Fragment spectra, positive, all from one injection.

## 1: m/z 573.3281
above 70% of base peak: 187.1085 [C8H15N2O3+] | 10-30%: 102.0912 [C5H12NO+] 154.0876 201.1229 [C9H17N2O3+] 169.0982 170.0784 [C6H10N4O2+•] 101.0226 [C4H5O3+] | below 10%: 140.0692 184.0984 387.2260 165.1012 [C9H13N2O+] 283.1327 [C18H19O3+] 112.0374 138.0917 [C8H12NO+]
ID: Level 3: C25H44N6O9 | [M+H]+ | 1,11,21-trihydroxy-1,6,11,16,21,26-hexazacyclohentriacontane-2,5,12,15,22,25-hexone or isomer | O=C1CCC(=O)N(O)CCCCCNC(=O)CCC(=O)N(O)CCCCNC(=O)CCC(=O)N(O)CCCCN1. (Phenylpropanoids and polyketides > Macrolactams). Elutes at 1.7 min.

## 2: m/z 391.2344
above 70% of base peak: 207.1004 177.0894 | 10-30%: 283.1532 [C13H21N3O4+•] | below 10%: 208.1033 178.0892 253.1431
ID: Hexa(methoxymethyl)melamine, COCN(COC)c1nc(N(COC)COC)nc(N(COC)COC)n1; C15H30N6O6, [M+H]+. No standard was run. Likely class: Organonitrogen compounds. Elutes at 2.8 min.
Possible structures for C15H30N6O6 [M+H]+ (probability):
  0.95 Hexa(methoxymethyl)melamine, COCN(COC)c1nc(N(COC)COC)nc(N(COC)COC)n1
  0.05 none of these

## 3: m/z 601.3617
above 70% of base peak: 201.1253 [C12H15N3+•] | 30-70%: 102.0922 [C5H12NO+] | 10-30%: 100.0403 [C4H6NO2+] 183.1139 [C9H15N2O2+] 165.1035 154.0877 401.2415 [C18H33N4O6+] 283.1309 | below 10%: 184.0979 138.0919 [C8H12NO+] 166.0892 112.0403 [C5H6NO2+] 168.1025 [C9H14NO2+] 202.1274
ID: deferrioxamine E, O=C1CCC(O)=NCCCCCN(O)C(=O)CCC(O)=NCCCCCN(O)C(=O)CCC(O)=NCCCCCN1O; C27H48N6O9, [M+H]+. No standard was run. Likely class: Macrolactams. Elutes at 1.9 min.
Possible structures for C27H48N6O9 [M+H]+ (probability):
  0.94 deferrioxamine E, O=C1CCC(O)=NCCCCCN(O)C(=O)CCC(O)=NCCCCCN(O)C(=O)CCC(O)=NCCCCCN1O
  0.06 none of these

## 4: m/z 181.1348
above 70% of base peak: 149.1073 [C9H13N2+] | 10-30%: 164.1295 [C10H16N2+•] 152.0929 [C8H12N2O+•] 163.1236 [C10H15N2+] 181.1330 [precursor] 121.0303 | below 10%: 149.1452 108.0489 148.9696
ID: Likely formula C10H16N2O ([M+H]+, ion C10H17N2O+). Elutes at 1.7 min.

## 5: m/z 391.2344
above 70% of base peak: 207.1006 177.0896 | 10-30%: 283.1533 [C13H21N3O4+•] | below 10%: 208.1030 207.1602 253.1440 178.0902
ID: Hexa(methoxymethyl)melamine, COCN(COC)c1nc(N(COC)COC)nc(N(COC)COC)n1; C15H30N6O6, [M+H]+. No standard was run. Likely class: Organonitrogen compounds. Elutes at 2.8 min.
Possible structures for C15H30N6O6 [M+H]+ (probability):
  0.93 Hexa(methoxymethyl)melamine, COCN(COC)c1nc(N(COC)COC)nc(N(COC)COC)n1
  0.07 none of these

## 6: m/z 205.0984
above 70% of base peak: 103.0533 [C8H7+] | 30-70%: 120.0806 [C8H10N+] 114.0418 | below 10%: 103.0831 142.0680 120.1278
ID: Composition C11H13N2O2+; not identified further. Likely class: Carboxylic acids and derivatives. Elutes at 1.5 min.

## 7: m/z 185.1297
above 70% of base peak: 114.0901 [C6H12NO+] | 30-70%: 112.1113 [C7H14N+] 140.1030 | 10-30%: 139.1233 [C8H15N2+] 112.0715 168.0184 | below 10%: 140.1305 114.1506
ID: Composition C9H17N2O2+; not identified further. Elutes at 1.7 min.
Possible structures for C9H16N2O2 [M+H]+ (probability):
  0.10 3-methyl-6-(2-methylpropyl)piperazine-2,5-dione, CC(C)CC1NC(=O)C(C)NC1=O
  0.08 3-[(2S)-Butan-2-yl]-6-methylpiperazine-2,5-dione, CCC(C)C1NC(=O)C(C)NC1=O
  0.82 none of these

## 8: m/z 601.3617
above 70% of base peak: 201.1249 [C12H15N3+•] | 30-70%: 102.0920 [C5H12NO+] | 10-30%: 183.1137 [C9H15N2O2+] 100.0402 [C4H6NO2+] 165.1035 154.0873 283.1307 401.2414 [C18H33N4O6+] | below 10%: 166.0868 [C9H12NO2+] 184.1000 138.0921 [C8H12NO+] 168.1031 137.1089 202.1274
ID: deferrioxamine E, O=C1CCC(O)=NCCCCCN(O)C(=O)CCC(O)=NCCCCCN(O)C(=O)CCC(O)=NCCCCCN1O; C27H48N6O9, [M+H]+. No standard was run. Elutes at 2.0 min.
Possible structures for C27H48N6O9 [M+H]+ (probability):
  0.94 deferrioxamine E, O=C1CCC(O)=NCCCCCN(O)C(=O)CCC(O)=NCCCCCN(O)C(=O)CCC(O)=NCCCCCN1O
  0.06 none of these

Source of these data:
Organism: Salinispora oceanensis
MS platform: 6520 Quadrupole Time-of-Flight LC/MS
Study design: Twenty-one Salinispora strains were grown in A1 medium in triplicate and extracted with ethyl acetate after 7 and 12 days of culture. The study profiles chemical diversity (chemotyping) across species and strains, with medium blanks as controls.
Preparation in this study: Cultures grown in A1 medium, extracted with ethyl acetate at day 7 and 12; LC-MS on an Agilent 6520 Q-TOF, positive ionization.
This injection: strain: CNY_673; time: day 7; setting: isolation site: Madeira Islands; extract: ethyl acetate; medium: A1 medium
Project: Salinispora chemotyping project
